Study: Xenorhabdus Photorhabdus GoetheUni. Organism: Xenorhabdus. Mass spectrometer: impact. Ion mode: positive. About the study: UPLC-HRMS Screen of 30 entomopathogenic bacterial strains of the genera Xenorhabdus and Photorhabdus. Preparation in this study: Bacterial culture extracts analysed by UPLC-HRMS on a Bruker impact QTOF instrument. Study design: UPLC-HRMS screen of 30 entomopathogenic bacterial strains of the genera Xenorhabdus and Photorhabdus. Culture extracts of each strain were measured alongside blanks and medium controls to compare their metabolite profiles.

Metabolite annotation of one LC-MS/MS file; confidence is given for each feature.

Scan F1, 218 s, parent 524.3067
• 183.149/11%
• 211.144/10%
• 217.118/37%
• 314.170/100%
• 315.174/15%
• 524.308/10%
Ion C25H42N5O7+, likely [M+H]+ of C25H41N5O7; structure open. Likely class: Polypeptides. Confidence 0.99.
Peak formulas, by exact mass: m/z 524.308 C25H42N5O7+ (precursor) | m/z 183.149 C10H19N2O+
Ranked candidates for C25H41N5O7 [M+H]+: CCC(C)C(NC(=O)C1CCCN1)C(=O)N1CCCC1C(=O)N1CCCC1C(=O)NC(C(=O)O)C(C)O (in silico), p=0.16 | CC(C)CC(NC(=O)C1CCCN1)C(=O)N1CCCC1C(=O)N1CCCC1C(=O)NC(C(=O)O)C(C)O (in silico), p=0.08 | none of these, p=0.76

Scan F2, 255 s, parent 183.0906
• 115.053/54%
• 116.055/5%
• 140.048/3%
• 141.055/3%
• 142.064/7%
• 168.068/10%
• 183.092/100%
[M+H]+ of C12H10N2: Harman, Cc1nccc2c1[nH]c1ccccc12. Likely class: Harmala alkaloids. Confidence 0.93.
Peak formulas, by exact mass: m/z 183.092 C12H11N2+ (precursor) | m/z 142.064 C10H8N+ (C2H3N lost) | m/z 140.048 C10H6N+ (C2H5N lost) | m/z 115.053 C9H7+ (C3H4N2 lost)
Ranked candidates for C12H10N2 [M+H]+: Harman, Cc1nccc2c1[nH]c1ccccc12, p=0.93 | none of these, p=0.07

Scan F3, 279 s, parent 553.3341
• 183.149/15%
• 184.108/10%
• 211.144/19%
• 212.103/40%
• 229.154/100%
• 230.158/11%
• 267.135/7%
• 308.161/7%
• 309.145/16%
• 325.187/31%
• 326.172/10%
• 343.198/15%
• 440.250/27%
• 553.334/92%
Ion C26H45N6O7+, likely [M+H]+ of C26H44N6O7; structure open. Confidence 1.00.
Peak formulas, by exact mass: m/z 553.334 C26H45N6O7+ (precursor) | m/z 325.187 C15H25N4O4+ | m/z 309.145 C15H21N2O5+ | m/z 183.149 C10H19N2O+

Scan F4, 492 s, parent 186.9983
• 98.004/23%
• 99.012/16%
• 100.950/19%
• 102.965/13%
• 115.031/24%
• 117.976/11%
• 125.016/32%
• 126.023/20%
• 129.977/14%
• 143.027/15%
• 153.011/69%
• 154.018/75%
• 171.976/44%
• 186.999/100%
Best ion formula, uncertain: C6H7N2OS2+. Confidence 0.81.
Peak formulas, by exact mass: m/z 186.999 C6H7N2OS2+ (precursor) | m/z 153.011 C6H5N2OS+ (H2S lost) | m/z 143.027 C5H7N2OS+ (CS lost) | m/z 129.977 C4H4NS2+ (C2H3NO lost) | m/z 125.016 C5H5N2S+ (CH2OS lost) | m/z 117.976 C3H4NS2+ (C3H3NO lost) | m/z 115.031 C4H7N2S+ (C2OS lost) | m/z 102.965 C3H3S2+ (C3H4N2O lost) | m/z 100.950 C3HS2+ (C3H6N2O lost) | m/z 98.004 C4H4NS+ (C2H3NOS lost)

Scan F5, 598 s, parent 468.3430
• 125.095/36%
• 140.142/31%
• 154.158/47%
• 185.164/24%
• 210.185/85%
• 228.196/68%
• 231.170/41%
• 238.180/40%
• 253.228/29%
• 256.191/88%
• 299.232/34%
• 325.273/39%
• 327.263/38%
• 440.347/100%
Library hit: Xefoampeptide D; C25H45N3O5; [M+H]+; CCCCC1CC(=O)NC(CC(C)C)C(=O)NC(CC(C)C)C(=O)NC(C(C)(C)C)C(=O)O1. A positional isomer or stereoisomer could give the same spectrum. Belongs to Organic acids and derivatives / Peptidomimetics.
Peak formulas, by exact mass: m/z 440.347 C24H46N3O4+ (CO lost) | m/z 325.273 C20H37O3+ | m/z 299.232 C16H31N2O3+ | m/z 253.228 C15H29N2O+ | m/z 238.180 C14H24NO2+ | m/z 228.196 C13H26NO2+ | m/z 210.185 C13H24NO+ | m/z 185.164 C10H21N2O+ | m/z 154.158 C10H20N+ | m/z 140.142 C9H18N+ | m/z 125.095 C8H13O+

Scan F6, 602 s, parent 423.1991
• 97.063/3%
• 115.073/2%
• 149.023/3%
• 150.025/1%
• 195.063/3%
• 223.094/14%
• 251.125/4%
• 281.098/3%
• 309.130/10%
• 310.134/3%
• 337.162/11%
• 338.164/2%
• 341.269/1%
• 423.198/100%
The ion is C20H32NaO8+. Likely class: Carboxylic acids and derivatives. Confidence 0.95.
Peak formulas, by exact mass: m/z 423.198 C20H32NaO8+ (precursor) | m/z 195.063 C10H11O4+ | m/z 149.023 C8H5O3+ | m/z 115.073 C6H11O2+

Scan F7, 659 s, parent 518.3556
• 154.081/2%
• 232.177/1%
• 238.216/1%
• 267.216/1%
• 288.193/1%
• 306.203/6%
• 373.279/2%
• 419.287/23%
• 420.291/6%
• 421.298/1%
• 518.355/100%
Ion C27H49N3NaO5+, likely [M+Na]+ of C27H49N3O5; structure open. Confidence 0.94.
Peak formulas, by exact mass: m/z 518.355 C27H49N3NaO5+ (precursor) | m/z 238.216 C15H28NO+

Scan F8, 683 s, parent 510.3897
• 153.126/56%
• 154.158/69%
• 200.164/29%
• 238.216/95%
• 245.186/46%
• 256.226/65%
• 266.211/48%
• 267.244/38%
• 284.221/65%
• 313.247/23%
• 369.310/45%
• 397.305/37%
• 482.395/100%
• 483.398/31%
Ion C28H52N3O5+, likely [M+H]+ of C28H51N3O5; structure open. Likely class: Peptidomimetics. Confidence 1.00.
Peak formulas, by exact mass: m/z 482.395 C27H52N3O4+ (CO lost) | m/z 313.247 C17H33N2O3+ | m/z 284.221 C16H30NO3+ | m/z 267.244 C16H31N2O+ | m/z 266.211 C16H28NO2+ | m/z 256.226 C15H30NO2+ | m/z 238.216 C15H28NO+ | m/z 200.164 C11H22NO2+ | m/z 154.158 C10H20N+ | m/z 153.126 C10H17O+
